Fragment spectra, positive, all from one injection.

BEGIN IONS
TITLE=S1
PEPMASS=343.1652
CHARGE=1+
343.1662 100 C19H23N2O4+ precursor
96.0451 70 C5H6NO+
146.0605 19 C9H8NO+ (loss of C10H15NO3)
166.0868 18 C9H12NO2+ (loss of C10H11NO2)
120.0813 17 C8H10N+
192.0660 12 C10H10NO3+ (loss of C9H13NO)
70.0659 5 C4H8N+
83.0500 4 C5H7O+
184.1531 3
297.1600 3 C18H21N2O2+ (loss of CH2O2)
END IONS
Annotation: Composition C19H23N2O4+; not identified further. It comes off at 479 s.

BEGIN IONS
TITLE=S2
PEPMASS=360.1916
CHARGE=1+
70.0659 100 C4H8N+
217.1342 99 C13H17N2O+ (loss of C6H9NO3)
360.1931 54 C19H26N3O4+ precursor
263.1396 26 C14H19N2O3+ (loss of C5H7NO)
116.0712 23 C5H10NO2+
201.1238 22 C9H17N2O3+ (loss of C10H9NO)
151.0870 19 C8H11N2O+
245.1292 18 C14H17N2O2+ (loss of C5H9NO2)
86.0972 17 C5H12N+
144.1023 16 C7H14NO2+
END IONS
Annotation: Composition C19H26N3O4+; not identified further. Class: Polypeptides. It comes off at 479 s.

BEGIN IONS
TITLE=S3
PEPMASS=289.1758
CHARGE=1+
144.1024 100 C7H14NO2+ (loss of C6H11NO3)
72.0816 32 C4H10N+
258.1132 31
81.0343 22 C5H5O+
244.0970 21
118.0869 21 C5H12NO2+ (loss of C8H13NO3)
243.1500 19
209.0453 17
164.0712 16
261.1257 15
END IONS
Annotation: Ion C13H25N2O5+, likely [M+H]+ of C13H24N2O5; structure open. It comes off at 480 s.

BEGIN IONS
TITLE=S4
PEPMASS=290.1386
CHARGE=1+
290.1390 100 C16H20NO4+ precursor
258.1132 45 C15H16NO3+ (loss of CH4O)
244.0971 14 C14H14NO3+ (loss of C2H6O)
109.0291 13 C6H5O2+ (loss of C10H15NO2)
209.0452 10
161.0602 10 C10H9O2+ (loss of C6H11NO2)
262.1065 7
84.0451 5 C4H6NO+
179.0710 4 C10H11O3+ (loss of C6H9NO)
147.0923 4
END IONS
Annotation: Composition C16H20NO4+; not identified further. It comes off at 480 s.

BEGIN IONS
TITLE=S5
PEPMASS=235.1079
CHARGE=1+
175.0873 100 C10H11N2O+ (loss of C2H4O2)
235.1099 17 C12H15N2O3+ precursor
163.0393 5 C9H7O3+ (loss of C3H8N2)
190.0863 5 C11H12NO2+ (loss of CH3NO)
176.0906 4
217.0496 4
218.0458 4
120.0812 4
218.0812 3
136.0763 3
END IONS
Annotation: Ion C12H15N2O3+, likely [M+H]+ of C12H14N2O3; structure open. It comes off at 480 s.

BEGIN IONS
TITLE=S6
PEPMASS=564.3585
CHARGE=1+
89.0605 100 C4H9O2+
133.0864 54 C6H13O3+
70.0659 34
264.1227 11
86.0972 10
87.0449 9 C4H7O2+
177.1131 8 C8H17O4+
110.0720 6
116.0710 6
72.0818 5
END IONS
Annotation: Composition C24H54NO13+; not identified further. Class: Organooxygen compounds. It comes off at 481 s.

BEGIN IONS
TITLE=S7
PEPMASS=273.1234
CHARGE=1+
81.0343 100 C5H5O+ (loss of C10H12N2O2)
273.1242 45 C15H17N2O3+ precursor
255.0854 38
131.0497 16 C9H7O+ (loss of C6H10N2O2)
126.0555 15 C6H8NO2+ (loss of C9H9NO)
192.0898 12 C10H12N2O2+•
243.1135 10 C14H15N2O2+ (loss of CH2O)
200.1078 10 C13H14NO+ (loss of C2H3NO2)
256.0960 6
70.0659 5 C4H8N+
END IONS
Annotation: Composition C15H17N2O3+; not identified further. It comes off at 482 s.

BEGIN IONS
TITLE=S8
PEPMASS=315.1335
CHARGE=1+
315.1351 100 C17H19N2O4+ precursor
86.0972 29 C5H12N+
70.0660 23 C4H8N+
144.1023 21 C7H14NO2+ (loss of C10H5NO2)
297.1230 20
105.0705 16 C8H9+
269.0819 16 C16H13O4+ (loss of CH6N2)
88.0400 15 C3H6NO2+
195.0932 14 C13H11N2+ (loss of C4H8O4)
220.0976 14 C12H14NO3+ (loss of C5H5NO)
END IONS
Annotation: Ion formula probably C17H19N2O4+. It comes off at 482 s.

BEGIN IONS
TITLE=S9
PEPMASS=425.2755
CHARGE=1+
197.1292 100 C10H17N2O2+
70.0660 64 C4H8N+
86.0973 58 C5H12N+
169.1342 48 C9H17N2O+
116.0713 46 C5H10NO2+
215.1399 37 C10H19N2O3+
72.0817 26 C4H10N+
229.1555 21 C11H21N2O3+ (loss of C10H16N2O2)
365.1714 15
211.1450 13 C11H19N2O2+
END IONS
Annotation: Ion C21H37N4O5+, likely [M+H]+ of C21H36N4O5; structure open. It comes off at 482 s.

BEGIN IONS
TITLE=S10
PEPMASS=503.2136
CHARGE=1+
70.0660 100 C4H8N+
245.1141 87 C10H17N2O5+
264.1431 28
263.1400 23 C14H19N2O3+
263.1762 17 C15H23N2O2+
120.0814 8 C8H10N+
503.2063 8
116.0712 8 C5H10NO2+
231.1138 8 C13H15N2O2+
86.0972 7 C5H12N+
END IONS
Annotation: Ion C24H31N4O8+, likely [M+H]+ of C24H30N4O8; structure open. It comes off at 483 s.

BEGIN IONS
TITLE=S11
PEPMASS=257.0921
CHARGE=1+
257.0928 100 C14H13N2O3+ precursor
98.0608 98 C5H8NO+ (loss of C9H5NO2)
126.0555 80 C6H8NO2+ (loss of C8H5NO)
98.0972 42
211.1449 36
229.0983 28 C13H13N2O2+ (loss of CO)
239.0825 28 C14H11N2O2+ (loss of H2O)
211.1806 25
197.0812 24
86.0972 20
END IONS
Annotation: Composition C14H13N2O3+; not identified further. It comes off at 483 s.

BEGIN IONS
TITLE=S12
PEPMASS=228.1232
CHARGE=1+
228.1239 100 C11H18NO4+ precursor
70.0659 53 C4H8N+ (loss of C7H10O4)
182.1181 40 C10H16NO2+ (loss of CH2O2)
86.0972 16 C5H12N+ (loss of C6H6O4)
200.0912 13
151.0872 12
112.0763 10 C6H10NO+ (loss of C5H8O3)
116.0711 9 C5H10NO2+ (loss of C6H8O2)
141.0915 8 C8H13O2+ (loss of C3H5NO2)
193.0981 8
END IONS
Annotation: Ion C11H18NO4+, likely [M+H]+ of C11H17NO4; structure open. It comes off at 483 s.

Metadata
Source given for the study: cereal vinegar sediment (food)
MS platform: Q Exactive HF-X
Preparation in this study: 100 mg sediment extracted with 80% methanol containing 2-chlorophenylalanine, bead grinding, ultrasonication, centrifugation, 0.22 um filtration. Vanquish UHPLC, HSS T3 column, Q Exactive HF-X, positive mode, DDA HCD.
Run details: material: cereal vinegar sediment; extract: 80% methanol; method: positive mode, HSS T3, Q Exactive HF-X
Study: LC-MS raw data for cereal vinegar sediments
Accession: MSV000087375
